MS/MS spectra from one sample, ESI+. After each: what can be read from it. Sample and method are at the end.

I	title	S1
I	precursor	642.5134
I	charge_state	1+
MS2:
59.0494,999 C3H7O+
71.0852,215 C5H11+
85.1007,110 C6H13+
87.0435,114 C4H7O2+
89.0592,784 C4H9O2+
99.0798,76 C6H11O+
101.0956,704 C6H13O+
115.0744,146 C6H11O2+
117.0905,428 C6H13O2+
133.0856,690 C6H13O3+
149.0102,50
159.1377,440 C9H19O2+
163.8432,52
174.1392,49
175.1320,77 C9H19O3+
177.1116,225 C8H17O4+
229.1432,85 C12H21O4+
273.0298,56
Call: C33H72NO10+; most likely C33H68O10 as [M+NH4]+. No structure assigned. Class: Organooxygen compounds. Observed at 651 s.

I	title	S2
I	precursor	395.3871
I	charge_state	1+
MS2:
69.0695,638 C5H9+
71.0851,116 C5H11+
81.0695,175 C6H9+
83.0851,592 C6H11+
85.1008,116 C6H13+
95.0851,458 C7H11+
97.1007,721 C7H13+
109.1008,999 C8H13+
111.1164,789 C8H15+
123.1165,698 C9H15+
125.1321,276 C9H17+
127.1113,171 C8H15O+
137.1321,486 C10H17+
149.1321,237 C11H17+
151.1478,652 C11H19+
165.1634,215 C12H21+
191.1790,228 C14H23+
193.1946,117 C14H25+
Call: C26H51O2+; most likely C26H50O2 as [M+H]+. No structure assigned. Observed at 677 s.

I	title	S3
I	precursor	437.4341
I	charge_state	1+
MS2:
69.0695,726 C5H9+
71.0852,175 C5H11+
81.0695,171 C6H9+
83.0851,620 C6H11+
85.1008,145 C6H13+
95.0851,464 C7H11+
97.1008,758 C7H13+
109.1008,999 C8H13+
111.1164,850 C8H15+
123.1165,691 C9H15+
125.1322,323 C9H17+
127.1114,164 C8H15O+
137.1322,513 C10H17+
149.1320,181 C11H17+
151.1478,646 C11H19+
165.1633,203 C12H21+
179.1792,107 C13H23+
191.1791,218 C14H23+
Call: Ion formula C29H57O2+; adduct and structure open. Observed at 712 s.

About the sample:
Source given for the study: environmental samples
Acquired on: LTQ Orbitrap Elite
Sample metadata: material: sea spray aerosol on filter
Title: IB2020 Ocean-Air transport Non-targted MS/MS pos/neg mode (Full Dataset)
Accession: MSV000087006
